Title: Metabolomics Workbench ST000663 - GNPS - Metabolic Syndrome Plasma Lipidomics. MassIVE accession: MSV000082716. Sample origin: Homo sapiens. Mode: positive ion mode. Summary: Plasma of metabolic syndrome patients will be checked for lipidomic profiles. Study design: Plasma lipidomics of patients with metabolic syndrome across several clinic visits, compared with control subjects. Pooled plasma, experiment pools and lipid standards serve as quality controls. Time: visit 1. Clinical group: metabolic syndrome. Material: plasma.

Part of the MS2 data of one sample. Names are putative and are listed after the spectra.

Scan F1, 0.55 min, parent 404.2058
69.036 (3), 85.032 (2), 93.071 (4, C7H9+), 105.070 (43, C8H9+), 119.051 (6), 121.065 (32, C8H9O+), 127.039 (2), 129.057 (3), 147.067 (8), 267.120 (16, C14H19O5+), 281.102 (5, C14H17O6+), 387.180 (100, C22H27O6+), 404.209 (24, C22H30NO6+ (precursor))
Scan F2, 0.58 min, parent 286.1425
112.077 (2), 115.055 (23, C9H7+), 135.045 (16, C8H7O2+), 143.049 (14, C10H7O+), 159.043 (5, C10H7O2+), 171.044 (13, C11H7O2+), 173.060 (4, C11H9O2+), 201.054 (79, C12H9O3+), 209.118 (3), 286.144 (100, C17H20NO3+ (precursor))
Scan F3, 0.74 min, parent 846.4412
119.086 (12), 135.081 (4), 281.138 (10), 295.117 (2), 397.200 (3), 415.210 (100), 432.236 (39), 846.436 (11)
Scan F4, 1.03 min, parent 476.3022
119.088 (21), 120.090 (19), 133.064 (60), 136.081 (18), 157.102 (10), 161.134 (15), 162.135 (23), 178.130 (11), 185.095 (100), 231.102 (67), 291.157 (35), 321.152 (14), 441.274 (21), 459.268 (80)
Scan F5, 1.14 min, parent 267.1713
80.973 (16, H2O3P+), 98.984 (100, H4O4P+), 155.046 (27, C4H12O4P+), 211.109 (23, C8H20O4P+), 267.173 (32, C12H28O4P+ (precursor))
Scan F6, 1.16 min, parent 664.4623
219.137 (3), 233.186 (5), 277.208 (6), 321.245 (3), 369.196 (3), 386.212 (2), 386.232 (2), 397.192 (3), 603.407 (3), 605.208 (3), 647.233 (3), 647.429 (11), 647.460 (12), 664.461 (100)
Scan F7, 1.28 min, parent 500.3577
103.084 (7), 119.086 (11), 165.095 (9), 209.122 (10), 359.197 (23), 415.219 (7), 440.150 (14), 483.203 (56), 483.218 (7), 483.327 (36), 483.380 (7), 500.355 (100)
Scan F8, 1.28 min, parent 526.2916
104.107 (1), 119.086 (1), 131.087 (1), 145.101 (1), 157.099 (2), 159.120 (2), 198.053 (2), 337.278 (3), 343.280 (2), 354.276 (2), 385.273 (46, C25H37O3+), 467.274 (14), 508.280 (18, C27H43NO6P+), 526.290 (100, C27H45NO7P+ (precursor))
Scan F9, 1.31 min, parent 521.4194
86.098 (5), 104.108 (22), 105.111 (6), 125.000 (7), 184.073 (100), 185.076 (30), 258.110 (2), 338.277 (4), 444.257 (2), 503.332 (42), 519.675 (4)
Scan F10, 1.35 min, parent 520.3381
86.098 (3), 104.108 (12), 125.000 (4, C2H6O4P+), 166.062 (1), 184.073 (50, C5H15NO4P+), 258.109 (1), 337.273 (2, C21H37O3+), 443.254 (1), 502.328 (18, C26H49NO6P+), 518.668 (1), 520.338 (100, C26H51NO7P+ (precursor))
Scan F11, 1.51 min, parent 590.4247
89.060 (4), 121.064 (2), 133.086 (8), 165.091 (3, C10H13O2+), 177.111 (5), 209.117 (2), 221.137 (2), 247.205 (7, C17H27O+), 291.232 (14, C19H31O2+), 335.258 (4), 447.257 (9, C22H39O9+), 529.372 (2), 573.398 (48, C31H57O9+), 590.424 (100, C31H60NO9+ (precursor))
Scan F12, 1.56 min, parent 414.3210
71.086 (6, C5H11+), 85.101 (3), 88.112 (3), 89.060 (9), 121.064 (23, C8H9O+), 133.085 (8), 165.090 (21, C10H13O2+), 177.111 (4), 209.116 (8, C12H17O3+), 247.204 (6), 271.153 (100, C14H23O5+), 291.229 (7), 397.294 (96, C23H41O5+), 414.320 (50, C23H44NO5+ (precursor))

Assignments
F1 (404.2058): Ion C22H30NO6+, likely [M+NH4]+ of C22H26O6; structure open.
Ranked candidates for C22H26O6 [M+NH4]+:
Cc1ccc(C2OC3COC(c4ccc(C)cc4)OC3C(C(O)CO)O2)cc1 0.47
Cc1cccc(C2OC3COC(c4cccc(C)c4)OC3C(C(O)CO)O2)c1 0.06
Cc1ccccc1C1OC2COC(c3ccccc3C)OC2C(C(O)CO)O1 0.05
Cc1ccc(C2OCC(C3OC(c4ccc(C)cc4)OC3C(O)CO)O2)cc1 0.04
other 0.38
F2 (286.1425): [M+H]+, C17H19NO3, O=C(C=CC=Cc1ccc2c(c1)OCO2)N1CCCCC1, Piperine [level 2]
F3 (846.4412): Unknown.
F4 (476.3022): No confident match or formula.
F5 (267.1713): Tributyl phosphate, CCCCOP(=O)(OCCCC)OCCCC; C12H27O4P, [M+H]+. No standard was run. Class: Organic phosphoric acids and derivatives.
Ranked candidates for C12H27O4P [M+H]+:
Tributyl phosphate, CCCCOP(=O)(OCCCC)OCCCC 0.92
other 0.08
F6 (664.4623): No confident match or formula.
F7 (500.3577): Unassigned.
F8 (526.2916): LPE 22:6, C27H44NO7P, [M+H]+; lysophosphatidylethanolamine by its class-specific fragments.
F9 (521.4194): Not annotated.
F10 (520.3381): Fragments are those of a lysophosphatidylcholine. Mass fits LPC 18:2, C26H50NO7P, as [M+H]+.
F11 (590.4247): Ion C31H60NO9+, likely [M+NH4]+ of C31H56O9; structure open. Estimated probability 0.95.
Ranked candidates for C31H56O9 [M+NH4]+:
CCCCCCCCCc1ccc(OCCOCCOCCOCCOCCOCCOCCOCCO)cc1 0.43
CCCCCCC(C)(C)c1ccc(OCCOCCOCCOCCOCCOCCOCCOCCO)cc1 0.11
CCCCC(CCCC)c1ccc(OCCOCCOCCOCCOCCOCCOCCOCCO)cc1 0.04
CCC(C)CCC(CC)c1ccc(OCCOCCOCCOCCOCCOCCOCCOCCO)cc1 0.04
other 0.38
F12 (414.3210): Ion C23H44NO5+, likely [M+NH4]+ of C23H40O5; structure open. Estimated probability 0.99.
Ranked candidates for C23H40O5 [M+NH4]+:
CCCCCCC(C)(C)c1ccc(OCCOCCOCCOCCO)cc1 0.43
nonoxynol 4, CCCCCCCCCc1ccc(OCCOCCOCCOCCO)cc1 0.14
CCCCCC(C)(CC)c1ccc(OCCOCCOCCOCCO)cc1 0.03
other 0.40
